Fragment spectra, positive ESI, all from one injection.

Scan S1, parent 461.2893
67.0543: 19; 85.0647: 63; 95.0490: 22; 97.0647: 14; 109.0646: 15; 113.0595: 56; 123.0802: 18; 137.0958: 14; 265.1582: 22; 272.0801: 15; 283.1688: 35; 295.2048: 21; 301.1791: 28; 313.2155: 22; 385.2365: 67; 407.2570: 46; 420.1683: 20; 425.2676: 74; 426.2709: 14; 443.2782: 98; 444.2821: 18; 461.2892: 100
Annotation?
Composition C27H41O6+; not identified further. RT = 4.2 min.
Peaks: m/z 461.2892 C27H41O6+ precursor; m/z 443.2782 C27H39O5+; m/z 425.2676 C27H37O4+; m/z 407.2570 C27H35O3+; m/z 385.2365 C24H33O4+; m/z 313.2155 C21H29O2+; m/z 301.1791 C19H25O3+; m/z 295.2048 C21H27O+; m/z 283.1688 C19H23O2+; m/z 137.0958 C9H13O+; m/z 123.0802 C8H11O+; m/z 113.0595 C6H9O2+; m/z 109.0646 C7H9O+; m/z 97.0647 C6H9O+; m/z 95.0490 C6H7O+; m/z 85.0647 C5H9O+; m/z 67.0543 C5H7+

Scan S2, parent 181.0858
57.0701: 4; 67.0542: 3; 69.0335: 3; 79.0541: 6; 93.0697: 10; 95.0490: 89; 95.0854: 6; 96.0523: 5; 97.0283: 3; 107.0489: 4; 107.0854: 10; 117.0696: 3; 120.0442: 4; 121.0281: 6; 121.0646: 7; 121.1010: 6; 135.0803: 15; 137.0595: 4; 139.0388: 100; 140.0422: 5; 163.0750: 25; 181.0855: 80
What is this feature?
Composition C10H13O3+; not identified further. RT = 4.3 min.
Peaks: m/z 181.0855 C10H13O3+ precursor; m/z 163.0750 C10H11O2+; m/z 139.0388 C7H7O3+; m/z 135.0803 C9H11O+; m/z 121.0646 C8H9O+; m/z 121.0281 C7H5O2+; m/z 107.0854 C8H11+; m/z 95.0854 C7H11+; m/z 95.0490 C6H7O+; m/z 93.0697 C7H9+; m/z 79.0541 C6H7+

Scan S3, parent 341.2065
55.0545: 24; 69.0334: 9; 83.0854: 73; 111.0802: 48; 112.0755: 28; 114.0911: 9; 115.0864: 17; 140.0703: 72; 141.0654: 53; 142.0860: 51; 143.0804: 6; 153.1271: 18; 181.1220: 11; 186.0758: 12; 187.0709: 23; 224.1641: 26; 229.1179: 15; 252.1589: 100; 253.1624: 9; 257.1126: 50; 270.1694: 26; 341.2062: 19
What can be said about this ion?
Formula only (level 4): ion C17H29N2O5+; adduct uncertain. RT = 4.3 min.
Peaks: m/z 341.2062 C17H29N2O5+ precursor; m/z 270.1694 C14H24NO4+; m/z 257.1126 C11H17N2O5+; m/z 252.1589 C14H22NO3+; m/z 229.1179 C10H17N2O4+; m/z 224.1641 C13H22NO2+; m/z 187.0709 C7H11N2O4+; m/z 186.0758 C8H12NO4+; m/z 181.1220 C11H17O2+; m/z 153.1271 C10H17O+; m/z 143.0804 C6H11N2O2+; m/z 142.0860 C7H12NO2+; m/z 141.0654 C6H9N2O2+; m/z 140.0703 C7H10NO2+; m/z 115.0864 C5H11N2O+; m/z 114.0911 C6H12NO+; m/z 112.0755 C6H10NO+; m/z 111.0802 C7H11O+; m/z 83.0854 C6H11+; m/z 69.0334 C4H5O+; m/z 55.0545 C4H7+

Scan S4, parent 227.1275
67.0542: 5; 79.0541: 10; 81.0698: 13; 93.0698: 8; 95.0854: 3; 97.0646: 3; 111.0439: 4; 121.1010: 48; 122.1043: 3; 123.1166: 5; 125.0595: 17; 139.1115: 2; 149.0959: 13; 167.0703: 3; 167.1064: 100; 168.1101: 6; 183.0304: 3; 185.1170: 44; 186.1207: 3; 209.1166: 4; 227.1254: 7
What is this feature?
Composition C12H19O4+; not identified further. RT = 4.3 min.
Peaks: m/z 227.1254 C12H19O4+ precursor; m/z 185.1170 C10H17O3+; m/z 167.1064 C10H15O2+; m/z 149.0959 C10H13O+; m/z 125.0595 C7H9O2+; m/z 123.1166 C9H15+; m/z 121.1010 C9H13+; m/z 111.0439 C6H7O2+; m/z 93.0698 C7H9+; m/z 81.0698 C6H9+; m/z 79.0541 C6H7+; m/z 67.0542 C5H7+

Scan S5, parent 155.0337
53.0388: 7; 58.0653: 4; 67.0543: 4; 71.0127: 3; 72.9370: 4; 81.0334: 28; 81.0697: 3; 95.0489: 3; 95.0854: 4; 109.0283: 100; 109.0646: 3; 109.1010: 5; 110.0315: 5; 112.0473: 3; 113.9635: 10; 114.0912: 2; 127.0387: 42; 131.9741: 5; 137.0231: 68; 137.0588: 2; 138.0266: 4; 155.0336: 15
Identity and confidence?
Ion C7H7O4+, likely [M+H]+ of C7H6O4; structure open. RT = 4.3 min.
Peaks: m/z 155.0336 C7H7O4+ precursor; m/z 137.0231 C7H5O3+; m/z 127.0387 C6H7O3+; m/z 109.0283 C6H5O2+; m/z 81.0334 C5H5O+; m/z 67.0543 C5H7+; m/z 53.0388 C4H5+

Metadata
Organism: Alternaria
Mass spectrometer: Q Exactive
Extract: ethyl acetate
Material: fungal culture extract
Method: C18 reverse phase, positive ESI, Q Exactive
Time: 3 weeks
Project: Chemical and Genetic Fungal Diversity
Repository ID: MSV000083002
